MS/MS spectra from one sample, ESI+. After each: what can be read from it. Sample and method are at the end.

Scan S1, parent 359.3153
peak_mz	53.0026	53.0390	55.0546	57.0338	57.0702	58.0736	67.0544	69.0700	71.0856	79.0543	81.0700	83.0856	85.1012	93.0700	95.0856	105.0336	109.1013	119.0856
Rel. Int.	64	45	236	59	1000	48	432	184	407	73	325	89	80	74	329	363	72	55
Level 3: C21H42O4 | [M+H]+ | MG 18:0 or isomer. (monoacylglycerol). Elutes at 246 s.
Peak assignments: m/z 119.0856 C9H11+ | m/z 109.1013 C8H13+ | m/z 95.0856 C7H11+ | m/z 93.0700 C7H9+ | m/z 85.1012 C6H13+ | m/z 83.0856 C6H11+ | m/z 81.0700 C6H9+ | m/z 79.0543 C6H7+ | m/z 71.0856 C5H11+ | m/z 69.0700 C5H9+ | m/z 67.0544 C5H7+ | m/z 57.0702 C4H9+ | m/z 57.0338 C3H5O+ | m/z 55.0546 C4H7+ | m/z 53.0026 C3HO+

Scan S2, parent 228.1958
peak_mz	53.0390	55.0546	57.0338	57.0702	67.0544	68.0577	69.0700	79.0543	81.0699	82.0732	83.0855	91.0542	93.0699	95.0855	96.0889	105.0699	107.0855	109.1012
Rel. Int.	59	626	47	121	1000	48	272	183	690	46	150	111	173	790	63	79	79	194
Ion formula C13H26NO2+; adduct and structure open. (p = 1.00). Elutes at 252 s.
Peak assignments: m/z 109.1012 C8H13+ (C5H13NO2 lost) | m/z 107.0855 C8H11+ (C5H15NO2 lost) | m/z 105.0699 C8H9+ (C5H17NO2 lost) | m/z 95.0855 C7H11+ (C6H15NO2 lost) | m/z 93.0699 C7H9+ (C6H17NO2 lost) | m/z 91.0542 C7H7+ (C6H19NO2 lost) | m/z 83.0855 C6H11+ (C7H15NO2 lost) | m/z 81.0699 C6H9+ (C7H17NO2 lost) | m/z 79.0543 C6H7+ (C7H19NO2 lost) | m/z 69.0700 C5H9+ (C8H17NO2 lost) | m/z 67.0544 C5H7+ (C8H19NO2 lost) | m/z 57.0702 C4H9+ (C9H17NO2 lost) | m/z 57.0338 C3H5O+ (C10H21NO lost) | m/z 55.0546 C4H7+ (C9H19NO2 lost) | m/z 53.0390 C4H5+ (C9H21NO2 lost)

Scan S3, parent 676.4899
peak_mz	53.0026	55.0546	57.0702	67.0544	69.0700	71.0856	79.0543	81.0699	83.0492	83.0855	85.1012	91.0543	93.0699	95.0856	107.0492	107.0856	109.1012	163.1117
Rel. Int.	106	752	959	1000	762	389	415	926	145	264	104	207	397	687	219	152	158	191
Ion formula probably C36H71NO8P+. (p = 0.78). Elutes at 221 s.
Peak assignments: m/z 163.1117 C11H15O+ | m/z 109.1012 C8H13+ | m/z 107.0856 C8H11+ | m/z 107.0492 C7H7O+ | m/z 95.0856 C7H11+ | m/z 93.0699 C7H9+ | m/z 91.0543 C7H7+ | m/z 85.1012 C6H13+ | m/z 83.0855 C6H11+ | m/z 83.0492 C5H7O+ | m/z 81.0699 C6H9+ | m/z 79.0543 C6H7+ | m/z 71.0856 C5H11+ | m/z 69.0700 C5H9+ | m/z 67.0544 C5H7+ | m/z 57.0702 C4H9+ | m/z 55.0546 C4H7+ | m/z 53.0026 C3HO+

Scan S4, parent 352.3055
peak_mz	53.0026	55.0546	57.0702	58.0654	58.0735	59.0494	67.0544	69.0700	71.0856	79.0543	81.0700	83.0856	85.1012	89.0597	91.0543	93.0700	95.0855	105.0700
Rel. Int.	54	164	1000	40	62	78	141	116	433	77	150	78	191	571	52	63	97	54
C18H42NO5+; most likely C18H38O5 as [M+NH4]+. No structure assigned. Likely class: Organooxygen compounds. (p = 0.91). Elutes at 229 s.
Chance of each structure for C18H38O5 [M+NH4]+: 2-[2-[2-(2-decoxyethoxy)ethoxy]ethoxy]ethanol, CCCCCCCCCCOCCOCCOCCOCCO (0.28) | 2-[2-[2-[2-(3-methylnonoxy)ethoxy]ethoxy]ethoxy]ethanol, CCCCCCC(C)CCOCCOCCOCCOCCO (0.04) | 2-[2-[2-(2-decan-2-yloxyethoxy)ethoxy]ethoxy]ethanol, CCCCCCCCC(C)OCCOCCOCCOCCO (0.04) | not listed (0.64)
Peak assignments: m/z 105.0700 C8H9+ | m/z 95.0855 C7H11+ | m/z 93.0700 C7H9+ | m/z 91.0543 C7H7+ | m/z 85.1012 C6H13+ | m/z 83.0856 C6H11+ | m/z 81.0700 C6H9+ | m/z 79.0543 C6H7+ | m/z 71.0856 C5H11+ | m/z 69.0700 C5H9+ | m/z 67.0544 C5H7+ | m/z 59.0494 C3H7O+ | m/z 57.0702 C4H9+ | m/z 55.0546 C4H7+ | m/z 53.0026 C3HO+

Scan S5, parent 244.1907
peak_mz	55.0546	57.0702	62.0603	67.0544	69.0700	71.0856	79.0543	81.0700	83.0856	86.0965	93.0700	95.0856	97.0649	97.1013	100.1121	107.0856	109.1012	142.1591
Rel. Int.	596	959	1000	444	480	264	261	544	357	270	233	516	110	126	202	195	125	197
C13H26NO3+; most likely C13H25NO3 as [M+H]+. No structure assigned. (p = 0.87). Elutes at 247 s.
Peak assignments: m/z 142.1591 C9H20N+ (C4H6O3 lost) | m/z 109.1012 C8H13+ (C5H13NO3 lost) | m/z 107.0856 C8H11+ (C5H15NO3 lost) | m/z 100.1121 C6H14N+ (C7H12O3 lost) | m/z 97.1013 C7H13+ (C6H13NO3 lost) | m/z 97.0649 C6H9O+ (C7H17NO2 lost) | m/z 95.0856 C7H11+ (C6H15NO3 lost) | m/z 93.0700 C7H9+ (C6H17NO3 lost) | m/z 86.0965 C5H12N+ (C8H14O3 lost) | m/z 83.0856 C6H11+ (C7H15NO3 lost) | m/z 81.0700 C6H9+ (C7H17NO3 lost) | m/z 79.0543 C6H7+ (C7H19NO3 lost) | m/z 71.0856 C5H11+ (C8H15NO3 lost) | m/z 69.0700 C5H9+ (C8H17NO3 lost) | m/z 67.0544 C5H7+ (C8H19NO3 lost) | m/z 62.0603 C2H8NO+ (C11H18O2 lost) | m/z 57.0702 C4H9+ (C9H17NO3 lost) | m/z 55.0546 C4H7+ (C9H19NO3 lost)

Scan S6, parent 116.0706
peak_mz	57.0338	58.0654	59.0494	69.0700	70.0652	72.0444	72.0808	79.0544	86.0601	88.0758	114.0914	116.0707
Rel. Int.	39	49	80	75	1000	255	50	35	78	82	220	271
Ion formula C5H10NO2+; adduct and structure open. Likely class: Carboxylic acids and derivatives. (p = 1.00). Elutes at 256 s.
Peak assignments: m/z 116.0707 C5H10NO2+ (precursor) | m/z 88.0758 C4H10NO+ (CO lost) | m/z 86.0601 C4H8NO+ (CH2O lost) | m/z 72.0808 C4H10N+ (CO2 lost) | m/z 72.0444 C3H6NO+ (C2H4O lost) | m/z 70.0652 C4H8N+ (CH2O2 lost) | m/z 59.0494 C3H7O+ (C2H3NO lost) | m/z 58.0654 C3H8N+ (C2H2O2 lost)

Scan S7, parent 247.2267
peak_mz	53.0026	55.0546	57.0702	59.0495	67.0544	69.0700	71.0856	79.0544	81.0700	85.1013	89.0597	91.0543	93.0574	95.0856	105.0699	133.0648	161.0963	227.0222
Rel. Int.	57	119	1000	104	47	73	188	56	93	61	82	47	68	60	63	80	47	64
C14H31O3+; most likely C14H30O3 as [M+H]+. No structure assigned. (p = 0.93). Elutes at 234 s.
Peak assignments: m/z 95.0856 C7H11+ (C7H20O3 lost) | m/z 85.1013 C6H13+ (C8H18O3 lost) | m/z 81.0700 C6H9+ (C8H22O3 lost) | m/z 79.0544 C6H7+ (C8H24O3 lost) | m/z 71.0856 C5H11+ (C9H20O3 lost) | m/z 69.0700 C5H9+ (C9H22O3 lost) | m/z 67.0544 C5H7+ (C9H24O3 lost) | m/z 59.0495 C3H7O+ (C11H24O2 lost) | m/z 57.0702 C4H9+ (C10H22O3 lost) | m/z 55.0546 C4H7+ (C10H24O3 lost)

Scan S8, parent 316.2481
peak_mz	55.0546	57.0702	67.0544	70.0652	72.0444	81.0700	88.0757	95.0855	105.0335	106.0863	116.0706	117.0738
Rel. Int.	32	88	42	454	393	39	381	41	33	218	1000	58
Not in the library, but it fragments like aminoadipic-acid-C12:0 (CCCCCCCCCCCC(=O)NC(CCCC(=O)O)C(=O)O) offset by -27.9949 = -CO. So [M+H]+ of C17H33NO4. The scaffold is a hypothesis. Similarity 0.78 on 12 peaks. Elutes at 239 s.
Peak assignments: m/z 116.0706 C5H10NO2+ | m/z 95.0855 C7H11+ | m/z 88.0757 C4H10NO+ | m/z 81.0700 C6H9+ | m/z 70.0652 C4H8N+ | m/z 67.0544 C5H7+ | m/z 57.0702 C4H9+ | m/z 55.0546 C4H7+

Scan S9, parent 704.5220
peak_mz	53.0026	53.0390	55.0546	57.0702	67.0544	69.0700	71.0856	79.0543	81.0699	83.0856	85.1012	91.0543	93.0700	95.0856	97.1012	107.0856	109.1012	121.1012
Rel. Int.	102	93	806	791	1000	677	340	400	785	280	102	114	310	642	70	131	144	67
Ion formula C38H75NO8P+; adduct and structure open. Likely class: Glycerophospholipids. (p = 1.00). Elutes at 258 s.
Peak assignments: m/z 121.1012 C9H13+ | m/z 109.1012 C8H13+ | m/z 107.0856 C8H11+ | m/z 97.1012 C7H13+ | m/z 95.0856 C7H11+ | m/z 93.0700 C7H9+ | m/z 91.0543 C7H7+ | m/z 85.1012 C6H13+ | m/z 83.0856 C6H11+ | m/z 81.0699 C6H9+ | m/z 79.0543 C6H7+ | m/z 71.0856 C5H11+ | m/z 69.0700 C5H9+ | m/z 67.0544 C5H7+ | m/z 57.0702 C4H9+ | m/z 55.0546 C4H7+ | m/z 53.0390 C4H5+ | m/z 53.0026 C3HO+

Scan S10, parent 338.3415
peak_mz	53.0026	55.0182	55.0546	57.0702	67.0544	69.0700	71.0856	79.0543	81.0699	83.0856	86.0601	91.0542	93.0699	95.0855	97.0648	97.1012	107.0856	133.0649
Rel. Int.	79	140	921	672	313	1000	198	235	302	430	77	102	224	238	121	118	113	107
Ion formula C22H44NO+; adduct and structure open. Likely class: Fatty Acyls. (p = 1.00). Elutes at 223 s.
Peak assignments: m/z 107.0856 C8H11+ | m/z 97.1012 C7H13+ | m/z 97.0648 C6H9O+ | m/z 95.0855 C7H11+ | m/z 93.0699 C7H9+ | m/z 91.0542 C7H7+ | m/z 86.0601 C4H8NO+ | m/z 83.0856 C6H11+ | m/z 81.0699 C6H9+ | m/z 79.0543 C6H7+ | m/z 71.0856 C5H11+ | m/z 69.0700 C5H9+ | m/z 67.0544 C5H7+ | m/z 57.0702 C4H9+ | m/z 55.0546 C4H7+ | m/z 55.0182 C3H3O+ | m/z 53.0026 C3HO+

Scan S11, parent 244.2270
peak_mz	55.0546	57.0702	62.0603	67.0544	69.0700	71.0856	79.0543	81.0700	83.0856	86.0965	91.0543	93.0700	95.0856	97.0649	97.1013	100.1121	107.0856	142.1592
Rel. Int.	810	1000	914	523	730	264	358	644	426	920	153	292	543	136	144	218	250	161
NAE 12:0, C14H29NO2, [M+H]+; N-acylethanolamine by its class-specific fragments. Elutes at 249 s.
Peak assignments: m/z 142.1592 C9H20N+ (C5H10O2 lost) | m/z 107.0856 C8H11+ (C6H19NO2 lost) | m/z 100.1121 C6H14N+ (C8H16O2 lost) | m/z 97.1013 C7H13+ (C7H17NO2 lost) | m/z 97.0649 C6H9O+ (C8H21NO lost) | m/z 95.0856 C7H11+ (C7H19NO2 lost) | m/z 93.0700 C7H9+ (C7H21NO2 lost) | m/z 91.0543 C7H7+ (C7H23NO2 lost) | m/z 83.0856 C6H11+ (C8H19NO2 lost) | m/z 81.0700 C6H9+ (C8H21NO2 lost) | m/z 79.0543 C6H7+ (C8H23NO2 lost) | m/z 71.0856 C5H11+ (C9H19NO2 lost) | m/z 69.0700 C5H9+ (C9H21NO2 lost) | m/z 67.0544 C5H7+ (C9H23NO2 lost) | m/z 62.0603 C2H8NO+ (C12H22O lost) | m/z 57.0702 C4H9+ (C10H21NO2 lost) | m/z 55.0546 C4H7+ (C10H23NO2 lost)

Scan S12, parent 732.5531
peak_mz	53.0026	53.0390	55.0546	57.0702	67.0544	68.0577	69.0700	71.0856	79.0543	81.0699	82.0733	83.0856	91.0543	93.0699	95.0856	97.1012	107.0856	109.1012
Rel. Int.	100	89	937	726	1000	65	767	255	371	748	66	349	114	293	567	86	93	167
Ion formula C40H79NO8P+; adduct and structure open. Likely class: Glycerophospholipids. (p = 0.99). Elutes at 221 s.
Peak assignments: m/z 109.1012 C8H13+ | m/z 107.0856 C8H11+ | m/z 97.1012 C7H13+ | m/z 95.0856 C7H11+ | m/z 93.0699 C7H9+ | m/z 91.0543 C7H7+ | m/z 83.0856 C6H11+ | m/z 81.0699 C6H9+ | m/z 79.0543 C6H7+ | m/z 71.0856 C5H11+ | m/z 69.0700 C5H9+ | m/z 67.0544 C5H7+ | m/z 57.0702 C4H9+ | m/z 55.0546 C4H7+ | m/z 53.0390 C4H5+ | m/z 53.0026 C3HO+

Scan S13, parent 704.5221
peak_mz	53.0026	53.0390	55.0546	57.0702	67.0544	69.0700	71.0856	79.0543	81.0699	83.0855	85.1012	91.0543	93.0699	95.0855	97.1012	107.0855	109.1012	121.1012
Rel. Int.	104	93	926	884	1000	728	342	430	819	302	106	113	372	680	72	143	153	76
Ion formula C38H75NO8P+; adduct and structure open. Likely class: Glycerophospholipids. (p = 1.00). Elutes at 236 s.
Peak assignments: m/z 121.1012 C9H13+ | m/z 109.1012 C8H13+ | m/z 107.0855 C8H11+ | m/z 97.1012 C7H13+ | m/z 95.0855 C7H11+ | m/z 93.0699 C7H9+ | m/z 91.0543 C7H7+ | m/z 85.1012 C6H13+ | m/z 83.0855 C6H11+ | m/z 81.0699 C6H9+ | m/z 79.0543 C6H7+ | m/z 71.0856 C5H11+ | m/z 69.0700 C5H9+ | m/z 67.0544 C5H7+ | m/z 57.0702 C4H9+ | m/z 55.0546 C4H7+ | m/z 53.0390 C4H5+ | m/z 53.0026 C3HO+

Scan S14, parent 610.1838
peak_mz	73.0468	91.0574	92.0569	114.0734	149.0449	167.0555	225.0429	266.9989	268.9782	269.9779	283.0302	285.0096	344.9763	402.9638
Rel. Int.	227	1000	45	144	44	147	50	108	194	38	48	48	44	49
Unknown. Elutes at 212 s.

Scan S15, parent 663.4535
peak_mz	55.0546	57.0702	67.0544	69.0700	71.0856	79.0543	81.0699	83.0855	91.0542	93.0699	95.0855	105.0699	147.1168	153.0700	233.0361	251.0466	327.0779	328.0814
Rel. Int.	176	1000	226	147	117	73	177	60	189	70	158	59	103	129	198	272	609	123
Ion formula C42H64O4P+; adduct and structure open. Likely class: Organic phosphoric acids and derivatives. (p = 0.98). Elutes at 220 s.
Peak assignments: m/z 327.0779 C18H16O4P+ | m/z 251.0466 C12H12O4P+ | m/z 233.0361 C12H10O3P+ | m/z 153.0700 C12H9+ | m/z 147.1168 C11H15+ | m/z 105.0699 C8H9+ | m/z 95.0855 C7H11+ | m/z 93.0699 C7H9+ | m/z 91.0542 C7H7+ | m/z 83.0855 C6H11+ | m/z 81.0699 C6H9+ | m/z 79.0543 C6H7+ | m/z 71.0856 C5H11+ | m/z 69.0700 C5H9+ | m/z 67.0544 C5H7+ | m/z 57.0702 C4H9+ | m/z 55.0546 C4H7+

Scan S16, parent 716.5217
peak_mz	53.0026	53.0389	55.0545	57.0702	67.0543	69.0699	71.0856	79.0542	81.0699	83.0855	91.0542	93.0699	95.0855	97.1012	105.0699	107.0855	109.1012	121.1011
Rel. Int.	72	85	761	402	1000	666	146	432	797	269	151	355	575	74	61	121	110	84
Ion formula C39H75NO8P+; adduct and structure open. Likely class: Glycerophospholipids. (p = 0.97). Elutes at 227 s.
Peak assignments: m/z 121.1011 C9H13+ | m/z 109.1012 C8H13+ | m/z 107.0855 C8H11+ | m/z 105.0699 C8H9+ | m/z 97.1012 C7H13+ | m/z 95.0855 C7H11+ | m/z 93.0699 C7H9+ | m/z 91.0542 C7H7+ | m/z 83.0855 C6H11+ | m/z 81.0699 C6H9+ | m/z 79.0542 C6H7+ | m/z 71.0856 C5H11+ | m/z 69.0699 C5H9+ | m/z 67.0543 C5H7+ | m/z 57.0702 C4H9+ | m/z 55.0545 C4H7+ | m/z 53.0389 C4H5+ | m/z 53.0026 C3HO+

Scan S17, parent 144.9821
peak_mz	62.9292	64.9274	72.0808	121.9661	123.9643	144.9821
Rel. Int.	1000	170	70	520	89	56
No confident match or formula. Elutes at 251 s.

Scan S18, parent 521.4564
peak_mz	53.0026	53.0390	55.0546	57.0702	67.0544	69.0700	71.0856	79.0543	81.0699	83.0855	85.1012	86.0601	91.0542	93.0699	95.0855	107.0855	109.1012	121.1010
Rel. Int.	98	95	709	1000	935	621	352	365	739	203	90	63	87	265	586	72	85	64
C33H61O4+; most likely C33H62O5 as [M+H-H2O]+. No structure assigned. Likely class: Glycerolipids. (p = 0.91). Elutes at 210 s.
Peak assignments: m/z 121.1010 C9H13+ | m/z 109.1012 C8H13+ | m/z 107.0855 C8H11+ | m/z 95.0855 C7H11+ | m/z 93.0699 C7H9+ | m/z 91.0542 C7H7+ | m/z 85.1012 C6H13+ | m/z 83.0855 C6H11+ | m/z 81.0699 C6H9+ | m/z 79.0543 C6H7+ | m/z 71.0856 C5H11+ | m/z 69.0700 C5H9+ | m/z 67.0544 C5H7+ | m/z 57.0702 C4H9+ | m/z 55.0546 C4H7+ | m/z 53.0390 C4H5+ | m/z 53.0026 C3HO+

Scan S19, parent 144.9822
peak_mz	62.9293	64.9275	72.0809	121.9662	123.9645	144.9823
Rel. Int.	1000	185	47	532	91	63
Not annotated. Elutes at 241 s.

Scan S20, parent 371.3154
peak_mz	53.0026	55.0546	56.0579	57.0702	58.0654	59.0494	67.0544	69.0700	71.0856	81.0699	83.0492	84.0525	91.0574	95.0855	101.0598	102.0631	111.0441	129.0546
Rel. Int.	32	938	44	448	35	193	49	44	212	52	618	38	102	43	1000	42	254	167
Level 2: Di(2-ethylhexyl) adipate | C22H42O4 | [M+H]+ | CCCCC(CC)COC(=O)CCCCC(=O)OCC(CC)CCCC. Belongs to Lipids and lipid-like molecules / Fatty Acyls. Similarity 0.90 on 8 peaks. Elutes at 217 s.
Peak assignments: m/z 129.0546 C6H9O3+ | m/z 111.0441 C6H7O2+ | m/z 101.0598 C5H9O2+ | m/z 83.0492 C5H7O+ | m/z 71.0856 C5H11+ | m/z 59.0494 C3H7O+ | m/z 57.0702 C4H9+ from *CCCC | m/z 55.0546 C4H7+

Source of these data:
Source: Escherichia coli
MS platform: Exactive (Thermo Scientific)
Project: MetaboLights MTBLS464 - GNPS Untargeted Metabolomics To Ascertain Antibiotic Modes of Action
Tags: Escherichia coli
